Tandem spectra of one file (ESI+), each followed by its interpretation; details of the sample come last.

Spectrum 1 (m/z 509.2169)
m/z 100.076: 3
m/z 411.250: 100 C24H36NaO4+ (loss of H2O4S)
m/z 412.254: 28
m/z 429.261: 56 C24H38NaO5+ (loss of SO3)
m/z 430.264: 18
Assignment: C24H38NaO8S+; most likely C24H38O8S as [M+Na]+. No structure assigned. Likely class: Steroids and steroid derivatives. Elutes at 3.6 min.
Chance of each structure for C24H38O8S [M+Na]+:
- CC(CCC(=O)O)C1CCC2C3C(O)CC4CC(OS(=O)(=O)O)CCC4(C)C3CC(=O)C12C (in silico), p=13%
- CC(CCC(=O)O)C1CCC2C3C(OS(=O)(=O)O)CC4CC(=O)CCC4(C)C3CC(O)C12C, p=13%
- CC(CCC(=O)O)C1CCC2C3C(=O)CC4CC(O)CCC4(C)C3CC(OS(=O)(=O)O)C12C (in silico), p=3%
- not listed, p=71%

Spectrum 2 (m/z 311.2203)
m/z 67.055: 19 C5H7+
m/z 81.070: 39 C6H9+
m/z 93.070: 20 C7H9+
m/z 95.085: 32 C7H11+
m/z 109.101: 23 C8H13+
m/z 121.101: 26 C9H13+ (loss of C9H18O4)
m/z 133.101: 20 C10H13+ (loss of C8H18O4)
m/z 275.200: 70 C18H27O2+ (loss of 2 H2O)
m/z 293.210: 100 C18H29O3+ (loss of H2O)
m/z 294.214: 24
Assignment: Ion formula C18H31O4+; adduct and structure open. Likely class: Fatty Acyls. Elutes at 3.7 min.

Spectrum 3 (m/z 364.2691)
m/z 81.070: 10 C6H9+
m/z 95.085: 13 C7H11+
m/z 109.101: 10 C8H13+
m/z 121.101: 9 C9H13+
m/z 257.190: 9
m/z 275.200: 56 C18H27O2+ (loss of H11NO4)
m/z 276.204: 12
m/z 293.210: 100 C18H29O3+ (loss of H9NO3)
m/z 294.213: 24
m/z 311.221: 26 C18H31O4+ (loss of 2 H2O + NH3)
Assignment: C18H38NO6+; most likely C18H34O6 as [M+NH4]+. No structure assigned. Likely class: Fatty Acyls. Elutes at 3.7 min.
Chance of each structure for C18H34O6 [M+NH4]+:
- Phloionic acid, O=C(O)CCCCCCCC(O)C(O)CCCCCCCC(=O)O, p=46%
- not listed, p=54%

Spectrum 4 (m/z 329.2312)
m/z 67.055: 12 C5H7+
m/z 81.070: 19 C6H9+
m/z 95.086: 15 C7H11+
m/z 109.101: 15 C8H13+
m/z 121.101: 14 C9H13+
m/z 133.101: 12 C10H13+ (loss of C8H20O5)
m/z 275.200: 57 C18H27O2+ (loss of 3 H2O)
m/z 276.204: 15
m/z 293.210: 100 C18H29O3+ (loss of 2 H2O)
m/z 294.213: 23
Assignment: Ion formula C18H33O5+; adduct and structure open. Likely class: Fatty Acyls. Elutes at 3.7 min.

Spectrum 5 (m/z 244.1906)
m/z 81.070: 11 C6H9+ (loss of C7H17NO3)
m/z 83.086: 9 C6H11+ (loss of C7H15NO3)
m/z 95.085: 9 C7H11+ (loss of C6H15NO3)
m/z 123.044: 7 C7H7O2+ (loss of C6H19NO)
m/z 163.148: 15 C12H19+ (loss of CH7NO3)
m/z 180.174: 27 C12H22N+ (loss of CH2O2 + H2O)
m/z 181.159: 6 C12H21O+ (loss of CH5NO2)
m/z 208.169: 8 C13H22NO+ (loss of 2 H2O)
m/z 226.180: 100 C13H24NO2+ (loss of H2O)
m/z 227.183: 19
Assignment: C13H26NO3+; most likely C13H25NO3 as [M+H]+. No structure assigned. Likely class: Fatty Acyls. Elutes at 3.7 min.
Chance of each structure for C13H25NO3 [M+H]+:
- 13-amino-13-oxotridecanoic acid, NC(=O)CCCCCCCCCCCC(=O)O (in silico), p=21%
- not listed, p=79%

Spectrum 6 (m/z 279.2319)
m/z 67.055: 51 C5H7+
m/z 81.070: 88 C6H9+ (loss of C12H22O2)
m/z 91.054: 52 C7H7+ (loss of C11H24O2)
m/z 95.085: 100 C7H11+ (loss of C11H20O2)
m/z 105.070: 42 C8H9+ (loss of C10H22O2)
m/z 109.101: 57 C8H13+ (loss of C10H18O2)
m/z 124.087: 37
m/z 204.044: 88
m/z 233.132: 49
m/z 279.231: 88 precursor
Assignment: Ion formula C18H31O2+; adduct and structure open. Elutes at 3.7 min.

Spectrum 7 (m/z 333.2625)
m/z 67.055: 39 C5H7+
m/z 81.070: 71 C6H9+
m/z 95.086: 78 C7H11+
m/z 109.101: 54 C8H13+
m/z 121.101: 23 C9H13+
m/z 123.117: 29 C9H15+
m/z 135.117: 21 C10H15+ (loss of C8H22O5)
m/z 261.221: 35 C18H29O+ (loss of H8O4)
m/z 279.231: 100 C18H31O2+ (loss of 3 H2O)
m/z 280.235: 22
Assignment: Level 3: related to the [M+H]+ ion of 13,14-dihydro Prostaglandin F1-alpha, CCCCCC(O)CCC1C(O)CC(O)C1CCCCCCC(=O)O, with -C2H2 (-26.0157 Da). (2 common, 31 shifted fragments) That gives C18H36O5 ([M+H]+). Reads as C2H2 fewer. The formula is firmer than the structure. Elutes at 3.7 min.

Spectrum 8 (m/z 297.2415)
m/z 67.055: 32 C5H7+
m/z 81.070: 53 C6H9+
m/z 95.085: 67 C7H11+
m/z 109.101: 50 C8H13+ (loss of C10H20O3)
m/z 121.101: 24 C9H13+ (loss of C9H20O3)
m/z 123.117: 23 C9H15+ (loss of C9H18O3)
m/z 232.928: 62
m/z 261.221: 34 C18H29O+ (loss of 2 H2O)
m/z 279.231: 100 C18H31O2+ (loss of H2O)
m/z 280.235: 21
Assignment: Ion formula C18H33O3+; adduct and structure open. Elutes at 3.7 min.

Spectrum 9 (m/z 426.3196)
m/z 147.117: 6 C11H15+
m/z 159.117: 6 C12H15+
m/z 213.164: 7 C16H21+
m/z 245.154: 6
m/z 319.241: 7
m/z 337.253: 7 C24H33O+ (loss of H11NO4)
m/z 355.263: 100 C24H35O2+ (loss of H9NO3)
m/z 356.266: 28
m/z 373.274: 34 C24H37O3+ (loss of 2 H2O + NH3)
m/z 374.278: 8
Assignment: C24H40O5, seen as [M+NH4]+. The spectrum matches cholic acid, CC(CCC(=O)O)C1CCC2C3C(O)CC4CC(O)CCC4(C)C3CC(O)C12C (MSI level 2). Class: Steroids and steroid derivatives. Elutes at 3.8 min.

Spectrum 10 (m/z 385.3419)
m/z 72.081: 100 C4H10N+
m/z 73.084: 6
m/z 81.070: 10 C6H9+
m/z 95.085: 8 C7H11+
m/z 109.101: 6 C8H13+
m/z 232.929: 8
m/z 350.304: 36 C22H40NO2+ (loss of H2O + NH3)
m/z 367.331: 18 C22H43N2O2+ (loss of H2O)
m/z 368.318: 7
m/z 385.343: 95 precursor
Assignment: C22H45N2O3+; most likely C22H44N2O3 as [M+H]+. No structure assigned. Elutes at 3.8 min.

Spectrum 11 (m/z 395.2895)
m/z 67.055: 8 C5H7+
m/z 70.065: 100 C4H8N+
m/z 87.092: 47 C4H11N2+
m/z 88.076: 13 C4H10NO+
m/z 245.189: 10 C17H25O+ (loss of C5H14N2O3)
m/z 330.242: 20 C21H32NO2+ (loss of CH7NO2)
m/z 359.269: 34 C22H35N2O2+ (loss of 2 H2O)
m/z 377.279: 51 C22H37N2O3+ (loss of H2O)
m/z 378.283: 13
m/z 395.290: 20 precursor
Assignment: C22H39N2O4+; most likely C22H38N2O4 as [M+H]+. No structure assigned. Elutes at 3.8 min.

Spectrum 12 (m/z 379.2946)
m/z 67.055: 10 C5H7+
m/z 70.065: 7 C4H8N+
m/z 72.081: 55 C4H10N+
m/z 95.086: 12 C7H11+
m/z 109.101: 8 C8H13+
m/z 245.190: 7 C17H25O+ (loss of C5H14N2O2)
m/z 344.258: 13 C22H34NO2+ (loss of H2O + NH3)
m/z 361.285: 17 C22H37N2O2+ (loss of H2O)
m/z 362.266: 13
m/z 379.295: 100 precursor
Assignment: C22H39N2O3+; most likely C22H38N2O3 as [M+H]+. No structure assigned. Elutes at 3.8 min.

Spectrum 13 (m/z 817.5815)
m/z 81.070: 7 C6H9+
m/z 147.117: 9 C11H15+
m/z 159.117: 20 C12H15+
m/z 161.133: 11 C12H17+
m/z 173.133: 7 C13H17+
m/z 337.252: 15 C24H33O+
m/z 355.263: 100 C24H35O2+
m/z 356.266: 19
m/z 373.274: 43 C24H37O3+
m/z 374.277: 9
Assignment: Ion formula C48H81O10+; adduct and structure open. Likely class: Steroids and steroid derivatives. Elutes at 3.9 min.
Chance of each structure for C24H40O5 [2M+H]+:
- Muricholic acid, CC(CCC(=O)O)C1CCC2C3C(O)C(O)C4CC(O)CCC4(C)C3CCC12C, p=30%
- not listed, p=70%

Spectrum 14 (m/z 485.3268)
m/z 95.086: 38 C7H11+
m/z 107.086: 33 C8H11+
m/z 111.080: 100
m/z 119.085: 30 C9H11+
m/z 121.101: 31 C9H13+
m/z 159.117: 44 C12H15+
m/z 161.133: 51 C12H17+
m/z 173.132: 74 C13H17+
m/z 187.148: 33 C14H19+
m/z 201.164: 59 C15H21+
Assignment: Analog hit: Asiatic Acid | CC1CCC2(C(=O)O)CCC3(C)C(=CCC4C5(C)CC(O)C(O)C(C)(CO)C5CCC43C)C2C1C | [M+H-H2O]+ | delta +13.9793 | +O -H2. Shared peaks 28, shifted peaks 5. Ion formula C30H45O5+. The formula is firmer than the structure. Elutes at 3.9 min.

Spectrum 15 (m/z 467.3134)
m/z 95.086: 55 C7H11+
m/z 109.101: 50 C8H13+
m/z 145.101: 41 C11H13+
m/z 149.133: 51 C11H17+
m/z 159.117: 71 C12H15+
m/z 173.133: 64 C13H17+
m/z 201.163: 56 C15H21+
m/z 203.179: 31 C15H23+
m/z 215.180: 36 C16H23+
m/z 467.316: 100 precursor
Assignment: Ion formula C30H43O4+; adduct and structure open. Elutes at 3.9 min.

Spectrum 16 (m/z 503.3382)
m/z 95.086: 12 C7H11+
m/z 145.101: 15 C11H13+
m/z 159.117: 12 C12H15+
m/z 173.132: 17 C13H17+
m/z 175.148: 14 C13H19+
m/z 221.154: 12 C14H21O2+
m/z 335.237: 17
m/z 353.248: 45 C24H33O2+ (loss of C6H14O4)
m/z 371.258: 100 C24H35O3+ (loss of C6H12O3)
m/z 424.305: 25
Assignment: Ion formula C30H47O6+; adduct and structure open. Elutes at 4.0 min.

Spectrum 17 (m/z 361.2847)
m/z 67.055: 31 C5H7+
m/z 72.081: 86 C4H10N+
m/z 81.070: 25 C6H9+
m/z 147.081: 19 C10H11O+
m/z 163.075: 23 C10H11O2+ (loss of C12H26N2)
m/z 175.075: 21 C11H11O2+ (loss of C11H26N2)
m/z 245.189: 18 C17H25O+ (loss of C5H12N2O)
m/z 273.185: 17 C18H25O2+ (loss of C4H12N2)
m/z 344.259: 54 C22H34NO2+ (loss of NH3)
m/z 361.285: 100 precursor
Assignment: Ion formula C22H37N2O2+; adduct and structure open. Elutes at 4.0 min.

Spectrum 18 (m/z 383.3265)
m/z 70.065: 20 C4H8N+
m/z 72.081: 59 C4H10N+
m/z 81.070: 9 C6H9+
m/z 95.085: 12 C7H11+
m/z 119.085: 5 C9H11+
m/z 121.101: 5 C9H13+
m/z 348.290: 47 C22H38NO2+ (loss of H2O + NH3)
m/z 349.294: 17
m/z 365.316: 100 C22H41N2O2+ (loss of H2O)
m/z 366.320: 31
Assignment: C22H43N2O3+; most likely C22H42N2O3 as [M+H]+. No structure assigned. Elutes at 4.0 min.

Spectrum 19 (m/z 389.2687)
m/z 95.085: 23 C7H11+
m/z 245.154: 21 C16H21O2+ (loss of C8H16O2)
m/z 271.168: 20 C18H23O2+ (loss of C6H14O2)
m/z 317.227: 22 C24H29+ (loss of H8O4)
m/z 335.236: 66 C24H31O+ (loss of 3 H2O)
m/z 336.241: 22
m/z 353.248: 100 C24H33O2+ (loss of 2 H2O)
m/z 354.252: 39
m/z 371.257: 64 C24H35O3+ (loss of H2O)
m/z 389.268: 24 precursor
Assignment: Ion formula C24H37O4+; adduct and structure open. Likely class: Steroids and steroid derivatives. Elutes at 4.0 min.

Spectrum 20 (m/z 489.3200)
m/z 119.086: 41 C9H11+
m/z 159.117: 37 C12H15+
m/z 161.133: 52 C12H17+
m/z 173.133: 68 C13H17+
m/z 175.148: 91 C13H19+
m/z 187.148: 57 C14H19+
m/z 191.143: 100 C13H19O+
m/z 193.159: 71 C13H21O+
m/z 209.153: 35 C13H21O2+
m/z 407.294: 39 C28H39O2+ (loss of CH6O4)
Assignment: C29H45O6+; most likely C29H44O6 as [M+H]+. No structure assigned. Elutes at 4.0 min.
Chance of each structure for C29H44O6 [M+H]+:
- CC1(C)CCC2(C(=O)O)CCC3=C(CCC4C3(C)CCC3C4(C)CC(O)C(O)C3(C)C(=O)O)C2C1, p=16%
- not listed, p=84%

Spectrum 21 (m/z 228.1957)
m/z 67.055: 22 C5H7+ (loss of C8H19NO2)
m/z 69.070: 22 C5H9+ (loss of C8H17NO2)
m/z 81.070: 39 C6H9+ (loss of C7H17NO2)
m/z 83.086: 39 C6H11+ (loss of C7H15NO2)
m/z 95.086: 100 C7H11+ (loss of C6H15NO2)
m/z 97.101: 28 C7H13+ (loss of C6H13NO2)
m/z 109.101: 61 C8H13+ (loss of C5H13NO2)
m/z 133.101: 23 C10H13+ (loss of C3H13NO2)
m/z 175.148: 57 C13H19+ (loss of 2 H2O + NH3)
m/z 193.159: 22 C13H21O+ (loss of H2O + NH3)
Assignment: Ion formula C13H26NO2+; adduct and structure open. Likely class: Fatty Acyls. Elutes at 4.0 min.

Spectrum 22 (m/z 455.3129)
m/z 95.085: 94 C7H11+
m/z 107.086: 81 C8H11+
m/z 119.086: 74 C9H11+
m/z 121.101: 70 C9H13+
m/z 147.117: 62 C11H15+
m/z 159.117: 67 C12H15+
m/z 161.133: 100 C12H17+
m/z 171.117: 79 C13H15+
m/z 187.148: 63 C14H19+
m/z 413.267: 94
Assignment: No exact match. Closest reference: Asiatic Acid, CC1CCC2(C(=O)O)CCC3(C)C(=CCC4C5(C)CC(O)C(O)C(C)(CO)C5CCC43C)C2C1C ([M+H-H2O]+ 471.3469), shifted by -16.0313 (-CH4). (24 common, 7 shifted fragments) That gives C29H43O4+. The scaffold is a hypothesis. Elutes at 4.1 min.

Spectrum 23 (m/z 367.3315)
m/z 70.065: 17 C4H8N+
m/z 72.081: 78 C4H10N+
m/z 81.070: 6 C6H9+
m/z 89.107: 7 C4H13N2+
m/z 93.070: 7 C7H9+
m/z 95.086: 7 C7H11+
m/z 332.294: 70 C22H38NO+ (loss of H2O + NH3)
m/z 333.298: 17
m/z 349.321: 100 C22H41N2O+ (loss of H2O)
m/z 350.325: 29
Assignment: Ion formula C22H43N2O2+; adduct and structure open. Elutes at 4.2 min.

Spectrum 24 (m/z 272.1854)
m/z 109.101: 7 C8H13+ (loss of C6H13NO4)
m/z 149.132: 4
m/z 151.148: 4 C11H19+ (loss of C3H7NO4)
m/z 192.910: 4
m/z 193.158: 4
m/z 195.138: 100 C12H19O2+ (loss of C2H7NO2)
m/z 196.141: 11
m/z 228.196: 4
m/z 255.159: 56 C14H23O4+ (loss of NH3)
m/z 256.162: 8
Assignment: Ion formula C14H26NO4+; adduct and structure open. Elutes at 4.2 min.

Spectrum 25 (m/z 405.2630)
m/z 93.070: 30 C7H9+
m/z 105.070: 100 C8H9+
m/z 107.085: 34 C8H11+
m/z 109.101: 29 C8H13+
m/z 135.116: 41 C10H15+
m/z 145.101: 30 C11H13+
m/z 341.248: 86 C23H33O2+ (loss of CH2O2 + H2O)
m/z 351.232: 50 C24H31O2+ (loss of 3 H2O)
m/z 369.245: 58
m/z 387.254: 76 C24H35O4+ (loss of H2O)
Assignment: Ion formula C24H37O5+; adduct and structure open. Likely class: Steroids and steroid derivatives. Elutes at 4.2 min.

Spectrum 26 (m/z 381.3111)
m/z 69.070: 16 C5H9+
m/z 72.081: 54 C4H10N+
m/z 151.075: 12 C9H11O2+
m/z 163.076: 10 C10H11O2+
m/z 275.200: 16
m/z 292.226: 23 C18H30NO2+ (loss of C4H11NO)
m/z 346.274: 49 C22H36NO2+ (loss of H2O + NH3)
m/z 363.301: 100 C22H39N2O2+ (loss of H2O)
m/z 364.304: 27
m/z 381.311: 31 precursor
Assignment: C22H41N2O3+; most likely C22H40N2O3 as [M+H]+. No structure assigned. Elutes at 4.2 min.

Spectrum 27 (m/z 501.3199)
m/z 95.086: 30 C7H11+
m/z 107.085: 16 C8H11+
m/z 121.101: 34 C9H13+
m/z 157.102: 28 C12H13+
m/z 159.117: 39 C12H15+
m/z 163.148: 17 C12H19+
m/z 177.164: 100 C13H21+
m/z 187.148: 31 C14H19+
m/z 205.158: 16 C14H21O+
m/z 501.319: 77 precursor
Assignment: Ion formula C30H45O6+; adduct and structure open. Likely class: Prenol lipids. Elutes at 4.2 min.

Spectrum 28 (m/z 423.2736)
m/z 93.070: 24 C7H9+
m/z 95.086: 21 C7H11+
m/z 107.085: 12 C8H11+
m/z 133.101: 14 C10H13+
m/z 145.102: 15 C11H13+
m/z 147.116: 13 C11H15+
m/z 341.247: 24 C23H33O2+ (loss of CH6O4)
m/z 351.230: 16 C24H31O2+ (loss of H8O4)
m/z 405.264: 100 C24H37O5+ (loss of H2O)
m/z 406.266: 29
Assignment: Ion formula C24H39O6+; adduct and structure open. Elutes at 4.2 min.

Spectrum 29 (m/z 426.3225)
m/z 81.070: 16 C6H9+
m/z 93.070: 16 C7H9+
m/z 95.085: 21 C7H11+
m/z 149.096: 21
m/z 159.117: 32 C12H15+
m/z 163.148: 16
m/z 175.148: 18 C13H19+
m/z 355.263: 100 C24H35O2+ (loss of H9NO3)
m/z 356.267: 29
m/z 373.274: 50 C24H37O3+ (loss of 2 H2O + NH3)
Assignment: Formula C24H40O5, ion [M+NH4]+. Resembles cholic acid (C12CC(O)CCC1(C)C1CC(O)C3(C)C(C(C)CCC(=O)O)CCC3C1C(O)C2) but not peak for peak; possibly an isomer. Class: Lipids and lipid-like molecules / Steroids and steroid derivatives. Elutes at 4.2 min.

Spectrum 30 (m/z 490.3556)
m/z 95.086: 42 C7H11+
m/z 149.096: 100 C10H13O+
m/z 161.132: 54 C12H17+
m/z 173.133: 67 C13H17+
m/z 175.148: 60 C13H19+
m/z 185.132: 42 C14H17+
m/z 187.148: 61 C14H19+
m/z 191.143: 63 C13H19O+
m/z 427.321: 46 C28H43O3+ (loss of CH5NO2)
m/z 473.325: 64 C29H45O5+ (loss of NH3)
Assignment: C29H48NO5+; most likely C29H44O5 as [M+NH4]+. No structure assigned. Elutes at 4.3 min.

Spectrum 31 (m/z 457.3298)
m/z 95.085: 100 C7H11+
m/z 107.086: 64 C8H11+
m/z 119.086: 62 C9H11+
m/z 133.101: 60 C10H13+
m/z 159.117: 71 C12H15+
m/z 173.132: 69 C13H17+
m/z 175.148: 74 C13H19+
m/z 187.148: 95 C14H19+
m/z 233.154: 71 C15H21O2+
m/z 439.320: 61 C29H43O3+ (loss of H2O)
Assignment: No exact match. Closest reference: Asiatic Acid, CC1CCC2(C(=O)O)CCC3(C)C(=CCC4C5(C)CC(O)C(O)C(C)(CO)C5CCC43C)C2C1C ([M+H-H2O]+ 471.3469), shifted by -14.0157 (-CH2). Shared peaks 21, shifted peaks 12. Ion formula C29H45O4+. The formula is firmer than the structure. Elutes at 4.3 min.

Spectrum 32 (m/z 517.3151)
m/z 111.080: 34
m/z 121.101: 47 C9H13+
m/z 147.117: 32 C11H15+
m/z 159.117: 33 C12H15+
m/z 173.132: 54 C13H17+
m/z 175.148: 100 C13H19+
m/z 187.148: 51 C14H19+
m/z 407.295: 33 C28H39O2+ (loss of C2H6O5)
m/z 435.289: 35 C29H39O3+ (loss of CH6O4)
m/z 453.300: 36 C29H41O4+ (loss of CH2O2 + H2O)
Assignment: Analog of ilexgeninA (CC1CCC2(C(=O)O)CCC3(C)C(=CCC4C5(C)CCC(O)C(C)(C(=O)O)C5CCC43C)C2C1(C)O); mass difference +13.9793, +O -H2. 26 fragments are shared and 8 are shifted. Likely C30H44O7, observed as [M+H]+. Probably CH2 oxidized to a carbonyl; the site is not known. Treat the relationship as a lead only. Elutes at 4.3 min.

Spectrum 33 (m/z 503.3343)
m/z 95.086: 80 C7H11+
m/z 107.086: 53 C8H11+
m/z 109.101: 63 C8H13+
m/z 119.086: 51 C9H11+
m/z 159.117: 64 C12H15+
m/z 161.133: 73 C12H17+
m/z 173.132: 73 C13H17+
m/z 175.148: 71 C13H19+
m/z 187.148: 100 C14H19+
m/z 201.164: 51 C15H21+
Assignment: Level 3: C30H46O6 | [M+H]+ | ilexgeninA or isomer | CC1CCC2(C(=O)O)CCC3(C)C(=CCC4C5(C)CCC(O)C(C)(C(=O)O)C5CCC43C)C2C1(C)O. Belongs to Lipids and lipid-like molecules / Prenol lipids. Elutes at 4.4 min.

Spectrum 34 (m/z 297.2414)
m/z 57.070: 61 C4H9+
m/z 67.055: 49 C5H7+
m/z 81.070: 82 C6H9+
m/z 85.101: 37 C6H13+
m/z 95.086: 78 C7H11+
m/z 109.101: 49 C8H13+ (loss of C10H20O3)
m/z 121.101: 41 C9H13+ (loss of C9H20O3)
m/z 127.112: 36 C8H15O+ (loss of C10H18O2)
m/z 232.928: 76
m/z 279.231: 100 C18H31O2+ (loss of H2O)
Assignment: Ion formula C18H33O3+; adduct and structure open. Elutes at 4.4 min.

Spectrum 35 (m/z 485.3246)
m/z 95.086: 74 C7H11+
m/z 119.086: 64 C9H11+
m/z 121.101: 62 C9H13+
m/z 145.101: 64 C11H13+
m/z 147.117: 65 C11H15+
m/z 159.117: 100 C12H15+
m/z 173.133: 82 C13H17+
m/z 175.148: 82 C13H19+
m/z 187.148: 74 C14H19+
m/z 201.164: 93 C15H21+
Assignment: Level 3: related to the [M+H-H2O]+ ion of Asiatic Acid, CC1CCC2(C(=O)O)CCC3(C)C(=CCC4C5(C)CC(O)C(O)C(C)(CO)C5CCC43C)C2C1C, with +O -H2 (+13.9793 Da). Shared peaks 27, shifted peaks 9. That gives C30H45O5+. Reads as CH2 oxidized to a carbonyl. The formula is firmer than the structure. Elutes at 4.5 min.

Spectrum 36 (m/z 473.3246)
m/z 95.086: 62 C7H11+
m/z 119.085: 47 C9H11+
m/z 121.101: 44 C9H13+
m/z 135.117: 63 C10H15+
m/z 145.101: 45 C11H13+
m/z 147.117: 44 C11H15+
m/z 149.096: 100 C10H13O+
m/z 159.117: 66 C12H15+
m/z 161.133: 48 C12H17+
m/z 187.148: 58 C14H19+
Assignment: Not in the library, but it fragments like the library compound (C=C(C)C1CCC2(C(=O)O)CCC3(C)C(CCC4C5(C)CCC(=O)C(C)(C)C5C(O)CC43C)C12) offset by +1.9793 = +O -CH2. 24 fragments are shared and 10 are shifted. Likely C29H44O5, observed as [M+H]+. The scaffold is a hypothesis. Elutes at 4.5 min.

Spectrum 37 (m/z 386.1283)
m/z 105.070: 16 C8H9+
m/z 108.044: 4 C6H6NO+
m/z 156.012: 8 C6H6NO2S+
m/z 158.996: 7
m/z 229.108: 51 C12H13N4O+ (loss of C6H7NO2S)
m/z 230.115: 26 C12H14N4O+•
m/z 231.124: 34 C12H15N4O+ (loss of C6H5NO2S)
m/z 232.929: 9
m/z 369.242: 9
m/z 386.128: 100 precursor
Assignment: C18H20N5O3S+; most likely C18H19N5O3S as [M+H]+. No structure assigned. Elutes at 4.5 min.

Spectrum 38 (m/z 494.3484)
m/z 60.081: 21 C3H10N+
m/z 85.028: 100 C4H5O2+
m/z 123.044: 57 C7H7O2+
m/z 124.047: 5
m/z 144.102: 5 C7H14NO2+
m/z 155.011: 5
m/z 333.242: 29 C21H33O3+ (loss of C7H15NO3)
m/z 334.245: 6
m/z 435.274: 7 C25H39O6+ (loss of C3H9N)
m/z 494.348: 61 precursor
Assignment: acylcarnitine; CAR 21:4;O2; C28H47NO6; [M+H]+. Elutes at 4.6 min.

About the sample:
Sample origin: Mus musculus
Instrument: Q Exactive
Run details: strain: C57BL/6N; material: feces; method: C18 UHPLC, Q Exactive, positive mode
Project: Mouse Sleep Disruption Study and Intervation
